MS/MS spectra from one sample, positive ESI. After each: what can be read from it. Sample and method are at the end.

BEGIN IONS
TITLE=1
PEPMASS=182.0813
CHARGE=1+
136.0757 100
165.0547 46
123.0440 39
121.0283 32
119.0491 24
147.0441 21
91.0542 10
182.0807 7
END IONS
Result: C9H11NO3, seen as [M+H]+. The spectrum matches Tyrosine, NC(Cc1ccc(O)cc1)C(=O)O (MSI level 2). Class: Organic acids and derivatives > Carboxylic acids and derivatives. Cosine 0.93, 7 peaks. tR 30 s.

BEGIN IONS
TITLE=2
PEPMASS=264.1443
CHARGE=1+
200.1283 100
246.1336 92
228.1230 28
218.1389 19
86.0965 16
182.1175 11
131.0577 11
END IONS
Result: Peaks explained: 246.1336 C11H20NO5+, 200.1283 C10H18NO3+. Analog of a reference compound (CC(C)CC(NC(C=O)C(O)C(O)C(O)CO)C(=O)O); mass difference -30.0106, -CH2O. Likely C11H21NO6, observed as [M+H]+. The formula is firmer than the structure. tR 31 s.

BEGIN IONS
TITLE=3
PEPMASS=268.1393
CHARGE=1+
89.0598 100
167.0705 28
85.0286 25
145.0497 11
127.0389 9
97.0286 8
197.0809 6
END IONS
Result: Ion C10H22NO7+, likely [M+NH4]+ of C10H18O7; structure open. tR 34 s.
Chance of each structure for C10H18O7 [M+NH4]+: CC(=O)CCOC1OC(CO)C(O)C(O)C1O (in silico) 0.05; 3,4-epoxybutyl-alpha-glucopyranoside, OCC1OC(OCCC2CO2)C(O)C(O)C1O 0.04; CC(=O)C(C)OC1OC(CO)C(O)C(O)C1O (in silico) 0.03; something else 0.88

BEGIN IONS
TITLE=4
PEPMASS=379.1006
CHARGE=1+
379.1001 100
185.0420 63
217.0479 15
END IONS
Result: Main product ions: 217.0479 C10H10NaO4+, 185.0420 C6H10NaO5+. Ion C16H20NaO9+, likely [M+Na]+ of C16H20O9; structure open. tR 113 s.
Chance of each structure for C16H20O9 [M+Na]+: Feruloyl Hexoside, COc1cc(C=CC(=O)OC2OC(CO)C(O)C(O)C2O)ccc1O 0.13; COc1cc(C=CC(=O)O)ccc1OC1OC(CO)C(O)C(O)C1O 0.09; COc1ccc(C=CC(=O)OC2OC(CO)C(O)C(O)C2O)cc1O 0.04; COc1ccc(C=CC(=O)O)cc1OC1OC(CO)C(O)C(O)C1O 0.04; something else 0.70

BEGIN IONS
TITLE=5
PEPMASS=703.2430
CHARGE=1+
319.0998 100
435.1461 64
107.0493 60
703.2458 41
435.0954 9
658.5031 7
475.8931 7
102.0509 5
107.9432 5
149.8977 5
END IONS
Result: Ion C29H44NaO18+, likely [M+Na]+ of C29H44O18; structure open. tR 118 s.

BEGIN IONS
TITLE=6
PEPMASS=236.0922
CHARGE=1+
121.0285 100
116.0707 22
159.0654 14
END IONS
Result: Main product ions: 159.0654 C7H11O4+, 121.0285 C7H5O2+, 116.0707 C5H10NO2+. Ion C12H14NO4+, likely [M+H]+ of C12H13NO4; structure open. tR 123 s.

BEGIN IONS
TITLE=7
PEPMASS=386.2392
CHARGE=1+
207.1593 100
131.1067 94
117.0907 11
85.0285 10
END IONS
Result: Main product ions: 207.1593 C10H23O4+, 131.1067 C7H15O2+, 117.0907 C6H13O2+. Ion C16H36NO9+, likely [M+NH4]+ of C16H32O9; structure open. tR 126 s.

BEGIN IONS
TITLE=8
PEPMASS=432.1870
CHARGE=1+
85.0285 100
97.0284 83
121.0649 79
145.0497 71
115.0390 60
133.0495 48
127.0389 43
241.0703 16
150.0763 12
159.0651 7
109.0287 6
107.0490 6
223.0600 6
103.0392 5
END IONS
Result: Fragments: 121.0649 C8H9O+, 97.0284 C5H5O2+, 85.0285 C4H5O2+. Ion C19H30NO10+, likely [M+NH4]+ of C19H26O10; structure open. tR 136 s.
Chance of each structure for C19H26O10 [M+NH4]+: Ptelatoside A, C=Cc1ccc(OC2OC(COC3OCC(O)C(O)C3O)C(O)C(O)C2O)cc1 0.18; C=Cc1ccc(OC2OC(COC3OCC(O)(CO)C3O)C(O)C(O)C2O)cc1 0.10; something else 0.72

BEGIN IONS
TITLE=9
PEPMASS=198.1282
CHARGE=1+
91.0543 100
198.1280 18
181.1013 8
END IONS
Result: Fragment formulas: 181.1013 C14H13+, 91.0543 C7H7+. Composition C14H16N+; not identified further. Class: Benzene and substituted derivatives. tR 140 s.

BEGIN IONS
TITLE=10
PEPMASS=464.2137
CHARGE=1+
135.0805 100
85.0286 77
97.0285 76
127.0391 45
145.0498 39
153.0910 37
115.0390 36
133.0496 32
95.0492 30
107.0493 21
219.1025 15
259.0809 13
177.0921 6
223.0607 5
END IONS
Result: Fragments: 153.0910 C9H13O2+, 145.0498 C6H9O4+, 135.0805 C9H11O+, 127.0391 C6H7O3+, 97.0285 C5H5O2+, 85.0286 C4H5O2+. Ion C20H34NO11+, likely [M+NH4]+ of C20H30O11; structure open. tR 141 s.

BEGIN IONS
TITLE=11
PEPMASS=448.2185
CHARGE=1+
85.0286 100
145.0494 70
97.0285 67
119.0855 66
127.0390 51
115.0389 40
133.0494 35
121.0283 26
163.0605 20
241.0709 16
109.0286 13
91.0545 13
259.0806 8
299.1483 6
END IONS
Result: Main product ions: 145.0494 C6H9O4+, 97.0285 C5H5O2+, 85.0286 C4H5O2+. Ion C20H34NO10+, likely [M+NH4]+ of C20H30O10; structure open. tR 148 s.
Chance of each structure for C20H30O10 [M+NH4]+: CC(COC1OC(COC2OCC(O)C(O)C2O)C(O)C(O)C1O)c1ccccc1 (in silico) 0.09; OC1COC(OCC2OC(OCCCc3ccccc3)C(O)C(O)C2O)C(O)C1O (in silico) 0.03; something else 0.88

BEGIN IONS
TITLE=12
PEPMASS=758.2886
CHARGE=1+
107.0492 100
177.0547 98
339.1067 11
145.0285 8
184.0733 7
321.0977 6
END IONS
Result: Main product ions: 339.1067 C16H19O8+, 321.0977 C16H17O7+, 177.0547 C10H9O3+, 145.0285 C9H5O2+, 107.0492 C7H7O+. Ion C34H48NO18+, likely [M+NH4]+ of C34H44O18; structure open. tR 161 s.
Chance of each structure for C34H44O18 [M+NH4]+: COc1cc(C=CC(=O)OC(C)(C)C(OC2OC(CO)C(O)C(O)C2O)C(=O)OCc2ccc(OC3OC(CO)C(O)C(O)C3O)cc2)ccc1O 0.24; something else 0.76

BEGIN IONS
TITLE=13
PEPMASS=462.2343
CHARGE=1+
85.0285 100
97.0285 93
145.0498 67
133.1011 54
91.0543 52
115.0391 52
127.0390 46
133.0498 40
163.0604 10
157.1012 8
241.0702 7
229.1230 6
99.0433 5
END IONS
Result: Assigned ions: 97.0285 C5H5O2+, 85.0285 C4H5O2+. Ion C21H36NO10+, likely [M+NH4]+ of C21H32O10; structure open. tR 163 s.
Chance of each structure for C21H32O10 [M+NH4]+: CC(C)c1ccc(COC2OC(COC3OCC(O)(CO)C3O)C(O)C(O)C2O)cc1 (in silico) 0.15; CC(C)c1ccc(COC2OC(COC3OCC(O)C(O)C3O)C(O)C(O)C2O)cc1 0.11; something else 0.74

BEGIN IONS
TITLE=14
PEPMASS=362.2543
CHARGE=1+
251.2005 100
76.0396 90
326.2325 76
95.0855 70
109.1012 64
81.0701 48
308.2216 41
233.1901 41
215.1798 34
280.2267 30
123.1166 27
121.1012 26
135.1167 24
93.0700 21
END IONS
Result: Assigned ions: 326.2325 C18H32NO4+, 251.2005 C16H27O2+, 109.1012 C8H13+, 95.0855 C7H11+, 81.0701 C6H9+, 76.0396 C2H6NO2+. Ion C18H36NO6+, likely [M+H]+ of C18H35NO6; structure open. Class: Carboxylic acids and derivatives. tR 170 s.
Chance of each structure for C18H35NO6 [M+H]+: O=C(O)CNC(=O)CCCCCCCC(O)C(O)CCCCCCO (in silico) 0.16; something else 0.84

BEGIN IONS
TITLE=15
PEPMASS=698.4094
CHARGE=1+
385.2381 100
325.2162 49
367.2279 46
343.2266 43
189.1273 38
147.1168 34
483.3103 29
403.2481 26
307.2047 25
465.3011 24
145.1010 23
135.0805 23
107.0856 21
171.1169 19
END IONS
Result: Ion C36H60NO12+, likely [M+NH4]+ of C36H56O12; structure open. Class: Steroids and steroid derivatives. tR 182 s.
Chance of each structure for C36H56O12 [M+NH4]+: CC(C)(O)C=CC(O)C(C)(O)C1C(O)CC2(C)C3CC=C4C(CC(OC5OC(CO)C(O)C(O)C5O)C(=O)C4(C)C)C3(C)C(=O)CC12C (in silico) 0.11; CC1(C)C(=O)C(OC2OC(CO)C(O)C(O)C2O)CC2C1=CCC1C2(C)C(=O)CC2(C)C(C3(C)OC(C(C)(C)O)CC3O)C(O)CC12C 0.06; CC(=CC1CC(C)(O)C2C(CC3(C)C4C(O)C=C5C(CC(OC6OC(CO)C(O)C(O)C6O)C(O)C5(C)C)C4(C)C(=O)CC23C)O1)CO 0.04; something else 0.79

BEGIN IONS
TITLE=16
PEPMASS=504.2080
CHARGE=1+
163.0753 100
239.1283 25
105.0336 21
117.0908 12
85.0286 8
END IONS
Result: Fragment formulas: 239.1283 C13H19O4+, 163.0753 C10H11O2+, 105.0336 C7H5O+. Formula only (level 4): C22H30O12, [M+NH4]+. tR 200 s.

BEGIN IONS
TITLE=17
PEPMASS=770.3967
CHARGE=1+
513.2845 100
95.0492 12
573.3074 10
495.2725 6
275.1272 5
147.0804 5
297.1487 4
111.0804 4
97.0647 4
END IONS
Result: Peaks explained: 573.3074 C32H45O9+, 513.2845 C30H41O7+, 275.1272 C16H19O4+, 95.0492 C6H7O+. Ion C38H60NO15+, likely [M+NH4]+ of C38H56O15; structure open. tR 202 s.

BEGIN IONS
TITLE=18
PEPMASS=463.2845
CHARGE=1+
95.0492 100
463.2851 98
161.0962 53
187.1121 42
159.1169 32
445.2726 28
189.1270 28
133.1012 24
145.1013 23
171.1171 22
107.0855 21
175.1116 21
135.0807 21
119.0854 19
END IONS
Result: Fragment formulas: 187.1121 C13H15O+, 161.0962 C11H13O+, 95.0492 C6H7O+. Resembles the [M+H-2H2O]+ spectrum of 3-Epi-Isocucurbitacin D (CC(C)(O)C=CC(=O)C(C)(O)C1C(O)CC2(C)C3CC=C4C(CC(=O)C(O)C4(C)C)C3(C)C(=O)CC12C, m/z 481.2949); the precursor differs by -H2O. That gives C30H39O4+. The scaffold is a hypothesis. tR 209 s.

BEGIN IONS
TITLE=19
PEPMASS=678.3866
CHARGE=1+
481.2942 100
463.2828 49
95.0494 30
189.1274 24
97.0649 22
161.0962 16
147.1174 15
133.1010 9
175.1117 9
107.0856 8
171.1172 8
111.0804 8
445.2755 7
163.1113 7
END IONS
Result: Assigned ions: 481.2942 C30H41O5+, 189.1274 C13H17O+, 95.0494 C6H7O+. Ion C36H56NO11+, likely [M+NH4]+ of C36H52O11; structure open. Class: Steroids and steroid derivatives. tR 224 s.

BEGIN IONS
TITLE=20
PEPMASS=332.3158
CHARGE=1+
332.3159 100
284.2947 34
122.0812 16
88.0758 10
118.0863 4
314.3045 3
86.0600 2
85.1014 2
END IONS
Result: Ion formula probably C19H42NO3+. tR 307 s.

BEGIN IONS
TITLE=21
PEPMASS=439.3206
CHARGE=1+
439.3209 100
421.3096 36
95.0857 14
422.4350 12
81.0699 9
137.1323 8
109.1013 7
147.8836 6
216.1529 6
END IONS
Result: Main product ions: 421.3096 C29H41O2+, 137.1323 C10H17+, 109.1013 C8H13+, 95.0857 C7H11+, 81.0699 C6H9+. Composition C29H43O3+; not identified further. tR 318 s.

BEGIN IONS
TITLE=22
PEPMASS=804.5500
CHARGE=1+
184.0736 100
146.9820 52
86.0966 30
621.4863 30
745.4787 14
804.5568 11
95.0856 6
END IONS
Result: Peaks explained: 184.0736 C5H15NO4P+, 86.0966 C5H12N+. Lipid PC 38:7 (C46H78NO8P, [M+H]+); chains and positions are not fixed. tR 322 s.

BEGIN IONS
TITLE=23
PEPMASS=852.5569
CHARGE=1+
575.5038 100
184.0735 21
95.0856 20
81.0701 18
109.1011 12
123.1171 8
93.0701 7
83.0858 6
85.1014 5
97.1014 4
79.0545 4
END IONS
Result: Fragments: 575.5038 C37H67O4+, 184.0735 C5H15NO4P+, 95.0856 C7H11+. Composition C43H83NO13P+; not identified further. Class: Glycerophospholipids. tR 329 s.

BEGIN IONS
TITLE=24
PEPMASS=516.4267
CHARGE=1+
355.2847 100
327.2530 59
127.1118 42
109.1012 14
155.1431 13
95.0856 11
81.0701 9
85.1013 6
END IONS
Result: Assigned ions: 355.2847 C21H39O4+, 327.2530 C19H35O4+. Ion C29H58NO6+, likely [M+NH4]+ of C29H54O6; structure open. Class: Glycerolipids. tR 387 s.

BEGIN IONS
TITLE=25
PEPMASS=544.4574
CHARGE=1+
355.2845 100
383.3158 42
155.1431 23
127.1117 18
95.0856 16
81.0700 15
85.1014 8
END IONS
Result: Main product ions: 383.3158 C23H43O4+, 355.2845 C21H39O4+, 155.1431 C10H19O+, 127.1117 C8H15O+, 95.0856 C7H11+, 81.0700 C6H9+. Ion C31H62NO6+, likely [M+NH4]+ of C31H58O6; structure open. Class: Glycerolipids. tR 413 s.

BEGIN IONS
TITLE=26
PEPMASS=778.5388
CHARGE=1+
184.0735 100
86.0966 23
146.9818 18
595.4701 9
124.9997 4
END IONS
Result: Main product ions: 146.9818 C2H5NaO4P+, 86.0966 C5H12N+. Composition C42H78NNaO8P+; not identified further. Class: Glycerophospholipids. tR 418 s.

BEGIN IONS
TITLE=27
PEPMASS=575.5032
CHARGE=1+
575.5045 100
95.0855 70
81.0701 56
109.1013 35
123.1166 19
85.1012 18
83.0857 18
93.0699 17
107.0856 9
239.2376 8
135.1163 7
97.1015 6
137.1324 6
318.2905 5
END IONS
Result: Fragment formulas: 95.0855 C7H11+, 81.0701 C6H9+. Level 4: C37H67O4+. tR 445 s.

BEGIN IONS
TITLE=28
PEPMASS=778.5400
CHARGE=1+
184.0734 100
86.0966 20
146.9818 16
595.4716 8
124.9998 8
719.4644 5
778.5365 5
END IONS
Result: Fragments: 719.4644 C39H69NaO8P+, 146.9818 C2H5NaO4P+, 86.0966 C5H12N+. Composition C42H78NNaO8P+; not identified further. Class: Glycerophospholipids. tR 459 s.

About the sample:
Source: Cucumis melo
Instrument: Q Exactive
Material: root, middle section
Time: 5 days
Project: bacterized roots
Tags: Bacterized melon roots
